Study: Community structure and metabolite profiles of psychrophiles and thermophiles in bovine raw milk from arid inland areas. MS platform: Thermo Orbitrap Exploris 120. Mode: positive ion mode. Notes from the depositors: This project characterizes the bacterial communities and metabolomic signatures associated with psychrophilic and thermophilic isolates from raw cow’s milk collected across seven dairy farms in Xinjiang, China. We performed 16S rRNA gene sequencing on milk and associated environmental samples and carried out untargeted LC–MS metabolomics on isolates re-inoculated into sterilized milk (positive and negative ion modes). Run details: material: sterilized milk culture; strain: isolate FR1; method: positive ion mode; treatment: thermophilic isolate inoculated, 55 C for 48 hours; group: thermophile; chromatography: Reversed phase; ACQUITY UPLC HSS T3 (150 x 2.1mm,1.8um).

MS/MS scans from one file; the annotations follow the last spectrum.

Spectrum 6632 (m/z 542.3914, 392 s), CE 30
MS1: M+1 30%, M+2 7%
177.113 7 C8H17O4+
175.097 6 C8H15O4+
163.098 3
147.066 10 C6H11O4+
133.086 42 C6H13O3+
131.071 12 C6H11O3+
104.043 3
103.076 12 C5H11O2+
103.039 100 C4H7O3+
90.063 4
89.060 89 C4H9O2+
87.081 4
87.044 34 C4H7O2+
85.102 17 C6H13+
83.086 4
73.065 4
71.086 53 C5H11+
69.070 5 C5H9+
59.049 13 C3H7O+
Spectrum 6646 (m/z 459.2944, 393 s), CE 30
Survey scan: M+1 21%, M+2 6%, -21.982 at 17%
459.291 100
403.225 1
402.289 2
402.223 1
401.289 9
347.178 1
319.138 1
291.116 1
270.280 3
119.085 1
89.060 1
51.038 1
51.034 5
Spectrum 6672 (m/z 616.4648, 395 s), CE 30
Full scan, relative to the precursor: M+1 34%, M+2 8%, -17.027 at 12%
177.113 8 C8H17O4+
154.087 3
137.060 9 C8H9O2+
133.086 47 C6H13O3+
130.087 4
89.060 100 C4H9O2+
87.044 8 C4H7O2+
85.101 15 C6H13+
73.065 4 C4H9O+
71.086 14 C5H11+
Spectrum 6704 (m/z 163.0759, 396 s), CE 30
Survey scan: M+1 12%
163.076 19 C10H11O2+ precursor
154.991 3
131.974 3
113.964 15
106.037 5
105.034 100 C7H5O+ loss of C3H6O
Spectrum 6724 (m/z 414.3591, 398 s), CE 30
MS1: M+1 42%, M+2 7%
414.359 100 C24H48NO4+ precursor
369.358 12
368.411 4
368.353 70 C23H46NO2+ loss of CH2O2
342.338 11 C21H44NO2+ loss of C3H4O2
296.332 11 C20H42N+
162.078 2
119.086 6 C9H11+
116.071 7 C5H10NO2+
109.101 3
109.065 3 C7H9O+
97.065 3 C6H9O+
89.060 2
73.029 46 C3H5O2+
71.086 4 C5H11+
57.070 5 C4H9+
Spectrum 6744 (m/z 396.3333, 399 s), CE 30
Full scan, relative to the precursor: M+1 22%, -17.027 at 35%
239.151 12
177.113 9 C8H17O4+
161.133 4
151.098 3
147.118 5 C11H15+
145.102 4
133.086 54 C6H13O3+
130.087 4
121.065 3
118.123 8
109.102 4
97.102 6 C7H13+
95.085 5 C7H11+
90.063 3
89.060 100 C4H9O2+
86.097 4
85.101 14 C6H13+
83.086 5 C6H11+
81.070 3
71.086 19 C5H11+
69.070 7 C5H9+
57.070 17 C4H9+
Spectrum 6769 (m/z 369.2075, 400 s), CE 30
369.207 100 C23H29O4+ precursor
351.198 6
313.146 10
301.146 4
288.133 6
287.165 6 C18H23O3+ loss of C5H6O
287.129 51 C17H19O4+ loss of C6H10
259.097 23 C15H15O4+
248.101 4
247.097 70 C14H15O4+
229.087 7 C14H13O3+
203.064 4
200.240 9
135.118 4 C10H15+
126.890 3
123.117 4 C9H15+
121.102 8 C9H13+
109.102 8 C8H13+
97.102 6 C7H13+
81.070 8 C6H9+
71.086 6 C5H11+
69.070 6 C5H9+
60.044 4
57.070 9 C4H9+
Spectrum 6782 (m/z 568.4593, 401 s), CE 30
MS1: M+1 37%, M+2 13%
568.462 5 C33H62NO6+ precursor
394.370 5 C25H48NO2+
369.357 15
368.354 100 C23H46NO2+
311.296 24 C20H39O2+
123.117 26 C9H15+
102.092 9 C5H12NO+
89.060 7
81.070 6 C6H9+
Spectrum 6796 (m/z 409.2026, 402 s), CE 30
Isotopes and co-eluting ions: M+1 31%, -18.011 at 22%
409.197 12
394.179 10
391.191 11 C25H27O4+ loss of H2O
353.139 7 C21H21O5+ loss of C4H8
349.142 5
341.139 5 C20H21O5+ loss of C5H8
338.116 6
335.127 6
323.129 7 C20H19O4+ loss of C5H10O
303.126 6
289.108 7 C16H17O5+
276.096 10
275.092 100 C15H15O5+
273.076 7 C15H13O5+
261.113 7 C15H17O4+
261.077 11 C14H13O5+
173.133 6 C13H17+
161.132 6 C12H17+
147.117 5 C11H15+
137.133 7 C10H17+
135.117 6 C10H15+
133.102 5 C10H13+
123.117 11 C9H15+
121.102 11 C9H13+
119.086 5 C9H11+
109.101 10 C8H13+
107.086 8 C8H11+
97.101 4 C7H13+
95.086 11 C7H11+
93.070 4 C7H9+
89.060 5
83.086 6 C6H11+
81.070 8 C6H9+
71.086 8 C5H11+
69.070 14 C5H9+
57.070 11 C4H9+
Spectrum 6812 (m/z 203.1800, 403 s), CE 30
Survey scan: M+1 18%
203.180 100 C15H23+ precursor
175.149 11 C13H19+ loss of C2H4
161.133 19 C12H17+ loss of C3H6
148.121 10
147.117 97 C11H15+ loss of C4H8
135.117 5 C10H15+ loss of C5H8
134.105 3
133.102 23 C10H13+ loss of C5H10
123.117 7 C9H15+ loss of C6H8
121.101 23 C9H13+ loss of C6H10
119.086 20 C9H11+ loss of C6H12
109.102 31 C8H13+ loss of C7H10
107.086 22 C8H11+ loss of C7H12
105.070 27 C8H9+ loss of C7H14
95.086 45 C7H11+
93.070 9 C7H9+
91.055 6 C7H7+
81.070 16 C6H9+
69.070 12 C5H9+
67.055 6 C5H7+
55.054 3
Spectrum 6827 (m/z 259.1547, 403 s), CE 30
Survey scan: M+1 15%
185.081 3
130.022 4
129.019 100 C5H5O4+
111.008 4 C5H3O3+
57.070 8 C4H9+
Spectrum 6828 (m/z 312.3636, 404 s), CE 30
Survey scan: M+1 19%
312.364 100 C21H46N+ precursor
135.118 1
114.092 1
111.117 1 C8H15+
109.101 2
107.085 1
106.984 1
97.102 2 C7H13+
97.065 1
95.086 2
86.060 1
85.101 3 C6H13+
83.086 3 C6H11+
81.070 1
71.086 7 C5H11+
69.070 3 C5H9+
58.073 1
57.070 11 C4H9+
50.030 1
Spectrum 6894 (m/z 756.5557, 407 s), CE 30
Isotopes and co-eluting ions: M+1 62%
185.077 3
184.074 100 C5H15NO4P+
89.060 3
86.096 5 C5H12N+
Spectrum 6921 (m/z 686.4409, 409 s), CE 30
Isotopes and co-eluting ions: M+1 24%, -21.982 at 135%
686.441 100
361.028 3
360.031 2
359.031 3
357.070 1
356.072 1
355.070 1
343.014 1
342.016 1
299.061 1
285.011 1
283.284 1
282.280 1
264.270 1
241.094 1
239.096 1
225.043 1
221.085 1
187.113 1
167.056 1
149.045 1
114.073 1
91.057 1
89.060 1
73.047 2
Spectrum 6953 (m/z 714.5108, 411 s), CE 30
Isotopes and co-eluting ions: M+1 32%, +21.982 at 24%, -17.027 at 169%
616.498 10
600.513 26 C35H71NO4P+
599.506 100
459.191 27
437.205 19
337.274 21 C21H37O3+
317.212 8 C20H29O3+
282.282 10
263.238 29 C18H31O+
245.229 14
175.149 9 C13H19+
163.148 9 C12H19+
155.011 19 C3H8O5P+
149.134 11 C11H17+
147.118 16 C11H15+
145.123 12 C8H17O2+
137.133 12 C10H17+
135.117 18 C10H15+
133.101 15 C10H13+
133.087 18
124.938 9
123.117 16 C9H15+
121.102 25 C9H13+
119.087 7 C9H11+
109.102 38 C8H13+
107.086 19 C8H11+
101.096 8 C6H13O+
97.102 13 C7H13+
95.086 59 C7H11+
93.070 17 C7H9+
91.055 9 C7H7+
89.060 46
87.044 8 C4H7O2+
83.086 13 C6H11+
81.070 77 C6H9+
79.055 13 C6H7+
Spectrum 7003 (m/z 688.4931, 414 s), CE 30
574.489 29
573.489 100
363.025 21
362.028 19
361.027 32
360.030 15
359.030 13
344.017 8
313.274 14 C19H37O3+
287.009 9
261.223 24 C18H29O+
239.238 10 C16H31O+
227.040 12
161.134 11 C12H17+
155.011 19 C3H8O5P+
135.117 18 C10H15+
133.101 9 C10H13+
133.086 26
131.087 10 C10H11+
123.117 18 C9H15+
121.102 21 C9H13+
119.085 9 C9H11+
114.074 9
109.102 32 C8H13+
107.086 17 C8H11+
97.102 13 C7H13+
95.086 41 C7H11+
93.070 20 C7H9+
91.057 12
89.060 59
87.044 18 C4H7O2+
85.102 20 C6H13+
83.086 26 C6H11+
81.070 41 C6H9+
79.054 9 C6H7+
73.047 26
Spectrum 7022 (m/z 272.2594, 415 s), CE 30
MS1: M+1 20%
272.260 43 C16H34NO2+ precursor
255.253 7
254.249 46 C16H32NO+ loss of H2O
245.268 14
244.264 100 C15H34NO+ loss of CO
231.122 12
230.141 27
226.253 6 C15H32N+ loss of CH2O2
90.055 7 C3H8NO2+
86.060 4
85.101 6 C6H13+
72.045 22 C3H6NO+
71.086 14 C5H11+
62.060 29 C2H8NO+
57.070 22 C4H9+
Spectrum 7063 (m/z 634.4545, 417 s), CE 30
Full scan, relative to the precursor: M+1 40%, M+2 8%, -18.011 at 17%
634.445 7
575.233 6
292.238 3
291.233 33 C19H31O2+ from *CCOCCOc1ccc(CCCCCCCCC)cc1
248.211 3
247.207 38 C17H27O+ from *CCOc1ccc(CCCCCCCCC)cc1
209.118 4 C12H17O3+
177.113 10 C8H17O4+ from *CCOCCOCCOCCO
165.092 11 C10H13O2+
149.096 4 C10H13O+
147.081 11 C10H11O+
133.086 54 C6H13O3+ from *CCOCCOCCO
130.087 3
121.065 19 C8H9O+
89.060 100 C4H9O2+ from *CCOCCO
87.044 16 C4H7O2+
85.101 24 C6H13+ from *CCCCCC
71.086 29 C5H11+ from *CCCCC
69.070 3

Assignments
6632 (542.3914): Likely formula C26H52O10 ([M+NH4]+, ion C26H56NO10+).
6646 (459.2944): Unknown.
6672 (616.4648): Likely formula C30H62O11 ([M+NH4]+, ion C30H66NO11+). Likely class: Organooxygen compounds.
Structure candidates for C30H62O11 [M+NH4]+, most likely first: 0.46 CCCCCCCCCCOCCOCCOCCOCCOCCOCCOCCOCCOCCOCCO | 0.54 not listed
6704 (163.0759): Ion formula C10H11O2+; adduct and structure open.
Structure candidates for C10H10O2 [M+H]+, most likely first: 0.41 Benzoylacetone, CC(=O)CC(=O)c1ccccc1 | 0.10 Allyl benzoate, C=CCOC(=O)c1ccccc1 | 0.49 not listed
6724 (414.3591): Ion formula C24H48NO4+; adduct and structure open.
6744 (396.3333): Likely formula C20H42O6 ([M+NH4]+, ion C20H46NO6+). Likely class: Organooxygen compounds.
Structure candidates for C20H42O6 [M+NH4]+, most likely first: 0.52 2-[2-[2-[2-(2-decoxyethoxy)ethoxy]ethoxy]ethoxy]ethanol, CCCCCCCCCCOCCOCCOCCOCCOCCO | 0.06 CCCCC(C)CCCCOCCOCCOCCOCCOCCO | 0.05 CCCCCCC(C)CCOCCOCCOCCOCCOCCO | 0.04 CC(C)CCCCCCCOCCOCCOCCOCCOCCO | 0.04 CCCCCC(C)CCCOCCOCCOCCOCCOCCO | 0.29 not listed
6769 (369.2075): Ion formula C23H29O4+; adduct and structure open.
6782 (568.4593): Likely formula C33H61NO6 ([M+H]+, ion C33H62NO6+). Likely class: Fatty Acyls.
Structure candidates for C33H61NO6 [M+H]+, most likely first: 0.22 CCCCCCCCCCCCCCCCCC(=O)OCCN1C(C)(C)CC(OC(=O)CCC(=O)O)CC1(C)C (in silico) | 0.78 not listed
6796 (409.2026): Ion formula C25H29O5+; adduct and structure open.
6812 (203.1800): Ion formula C15H23+; adduct and structure open.
6827 (259.1547): Likely formula C13H22O5 ([M+H]+, ion C13H23O5+).
Structure candidates for C13H22O5 [M+H]+, most likely first: 0.13 bis(2-methylpropyl) 3-oxopentanedioate, CC(C)COC(=O)CC(=O)CC(=O)OCC(C)C | 0.08 dibutyl 3-oxopentanedioate, CCCCOC(=O)CC(=O)CC(=O)OCCCC | 0.06 dibutyl 2-acetylpropanedioate, CCCCOC(=O)C(C(C)=O)C(=O)OCCCC | 0.05 bis(2-methylpropyl) 2-acetylpropanedioate, CC(=O)C(C(=O)OCC(C)C)C(=O)OCC(C)C | 0.68 not listed
6828 (312.3636): Ion formula probably C21H46N+.
6894 (756.5557): [M+H]+ of PC 34:3, C42H78NO8P (rule-based lipid annotation).
6921 (686.4409): Not annotated.
6953 (714.5108): Ion formula C39H73NO8P+; adduct and structure open.
7003 (688.4931): Ion formula C37H71NO8P+; adduct and structure open.
7022 (272.2594): Likely formula C16H33NO2 ([M+H]+, ion C16H34NO2+).
7063 (634.4545): Nonoxynol-9, C33H60O10, [M+NH4]+, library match (level 2). SMILES CCCCCCCCCc1ccc(OCCOCCOCCOCCOCCOCCOCCOCCOCCO)cc1
